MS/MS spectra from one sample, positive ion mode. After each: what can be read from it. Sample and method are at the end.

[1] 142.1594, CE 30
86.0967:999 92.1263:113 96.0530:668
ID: Composition C9H20N+; not identified further. Confidence 1.00. Retention 228 s.
Peaks: 86.0967: C5H12N+

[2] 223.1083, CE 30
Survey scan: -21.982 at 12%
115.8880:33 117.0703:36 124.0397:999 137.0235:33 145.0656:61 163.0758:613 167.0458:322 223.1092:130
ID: C11H15N2O3+; most likely C11H14N2O3 as [M+H]+. No structure assigned. Confidence 0.79. Retention 228 s.
Peaks: 124.0397: C6H6NO2+ | 145.0656: C10H9O+ | 163.0758: C10H11O2+ | 167.0458: C7H7N2O3+ | 223.1092: precursor

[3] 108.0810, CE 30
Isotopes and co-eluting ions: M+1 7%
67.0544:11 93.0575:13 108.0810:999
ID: Composition C7H10N+; not identified further. Confidence 1.00. Retention 251 s.
Peaks: 67.0544: C5H7+ | 93.0575: C6H7N+• | 108.0810: precursor

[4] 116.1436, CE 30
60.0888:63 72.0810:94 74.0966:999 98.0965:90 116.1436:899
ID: C7H18N+; most likely C7H17N as [M+H]+. No structure assigned. Likely class: Organonitrogen compounds. Confidence 0.93. Retention 254 s.
Peaks: 72.0810: C4H10N+ | 74.0966: C4H12N+ | 116.1436: precursor
Chance of each structure for C7H17N [M+H]+: N-methyl-N-propylpropan-1-amine, CCCN(C)CCC 0.07 | CCCN(CC)CC 0.04 | none of these 0.89

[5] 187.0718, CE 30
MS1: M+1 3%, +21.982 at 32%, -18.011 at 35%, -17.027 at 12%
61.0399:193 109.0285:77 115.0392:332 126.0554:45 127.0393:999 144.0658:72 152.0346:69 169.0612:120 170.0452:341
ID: C7H11N2O4+; most likely C7H10N2O4 as [M+H]+. No structure assigned. Confidence 0.71. Retention 201 s.
Peaks: 109.0285: C6H5O2+ | 115.0392: C5H7O3+ | 126.0554: C6H8NO2+ | 127.0393: C6H7O3+ | 144.0658: C6H10NO3+ | 152.0346: C7H6NO3+ | 169.0612: C7H9N2O3+ | 170.0452: C7H8NO4+

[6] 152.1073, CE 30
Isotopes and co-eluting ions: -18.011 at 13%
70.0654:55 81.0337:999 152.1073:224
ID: Composition C9H14NO+; not identified further. Confidence 1.00. Retention 195 s.
Peaks: 70.0654: C4H8N+ | 81.0337: C5H5O+ | 152.1073: precursor

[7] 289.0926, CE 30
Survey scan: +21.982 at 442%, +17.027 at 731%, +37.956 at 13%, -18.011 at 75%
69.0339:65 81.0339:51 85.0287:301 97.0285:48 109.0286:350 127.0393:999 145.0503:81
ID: Composition C12H17O8+; not identified further. Confidence 1.00. Retention 215 s.
Peaks: 69.0339: C4H5O+ | 81.0339: C5H5O+ | 85.0287: C4H5O2+ | 97.0285: C5H5O2+ | 109.0286: C6H5O2+ | 127.0393: C6H7O3+ | 145.0503: C6H9O4+

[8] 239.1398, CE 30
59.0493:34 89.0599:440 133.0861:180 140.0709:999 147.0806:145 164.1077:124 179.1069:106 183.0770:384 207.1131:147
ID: C12H19N2O3+; most likely C12H18N2O3 as [M+H]+. No structure assigned. Likely class: Diazines. Confidence 0.99. Retention 195 s.
Peaks: 140.0709: C7H10NO2+ | 147.0806: C10H11O+ | 164.1077: C10H14NO+ | 179.1069: C11H15O2+ | 183.0770: C8H11N2O3+ | 207.1131: C11H15N2O2+
Chance of each structure for C12H18N2O3 [M+H]+: Nealbarbital, C=CCC1(CC(C)(C)C)C(=O)NC(=O)NC1=O 0.22 | C=C(C)CC1(C(C)CC)C(=O)NC(=O)NC1=O 0.08 | 5-butan-2-yl-5-[(E)-but-2-enyl]-1,3-diazinane-2,4,6-trione, CC=CCC1(C(C)CC)C(=O)N=C(O)NC1=O 0.06 | none of these 0.64

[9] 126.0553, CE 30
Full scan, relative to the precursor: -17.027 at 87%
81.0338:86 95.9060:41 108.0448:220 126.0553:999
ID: Composition C6H8NO2+; not identified further. Confidence 0.98. Retention 203 s.
Peaks: 81.0338: C5H5O+ | 108.0448: C6H6NO+ | 126.0553: precursor

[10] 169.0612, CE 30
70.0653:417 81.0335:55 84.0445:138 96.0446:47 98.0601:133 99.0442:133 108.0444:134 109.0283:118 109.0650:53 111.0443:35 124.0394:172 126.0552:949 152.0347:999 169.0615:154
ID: C7H9N2O3+; most likely C7H8N2O3 as [M+H]+. No structure assigned. Confidence 0.92. Retention 200 s.
Peaks: 70.0653: C4H8N+ | 81.0335: C5H5O+ | 84.0445: C4H6NO+ | 96.0446: C5H6NO+ | 98.0601: C5H8NO+ | 99.0442: C5H7O2+ | 108.0444: C6H6NO+ | 109.0283: C6H5O2+ | 124.0394: C6H6NO2+ | 126.0552: C6H8NO2+ | 152.0347: C7H6NO3+ | 169.0615: precursor

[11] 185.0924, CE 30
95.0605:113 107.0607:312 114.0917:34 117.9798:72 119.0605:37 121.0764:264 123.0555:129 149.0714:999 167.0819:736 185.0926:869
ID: C8H13N2O3+; most likely C8H12N2O3 as [M+H]+. No structure assigned. Confidence 0.89. Retention 189 s.
Peaks: 95.0605: C5H7N2+ | 107.0607: C6H7N2+ | 121.0764: C7H9N2+ | 123.0555: C6H7N2O+ | 149.0714: C8H9N2O+ | 167.0819: C8H11N2O2+ | 185.0926: precursor

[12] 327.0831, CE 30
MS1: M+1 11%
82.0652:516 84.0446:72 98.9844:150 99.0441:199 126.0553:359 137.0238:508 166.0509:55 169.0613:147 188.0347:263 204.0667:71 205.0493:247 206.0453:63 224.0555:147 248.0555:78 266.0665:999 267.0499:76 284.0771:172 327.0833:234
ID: Level 4: C13H15N2O8+. Retention 224 s.
Peaks: 82.0652: C5H8N+ | 84.0446: C4H6NO+ | 99.0441: C5H7O2+ | 126.0553: C6H8NO2+ | 137.0238: C7H5O3+ | 166.0509: C8H8NO3+ | 169.0613: C7H9N2O3+ | 188.0347: C10H6NO3+ | 204.0667: C11H10NO3+ | 205.0493: C11H9O4+ | 206.0453: C10H8NO4+ | 224.0555: C10H10NO5+ | 248.0555: C12H10NO5+ | 266.0665: C12H12NO6+ | 267.0499: C12H11O7+ | 284.0771: C12H14NO7+ | 327.0833: precursor

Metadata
Species: Homo sapiens
Mass spectrometer: Thermo Q Exactive Plus Orbitrap
Sample: material: jejunum lumen supernatant; time: time point 1; method: HILIC, positive mode; factor: Time point 1
Study: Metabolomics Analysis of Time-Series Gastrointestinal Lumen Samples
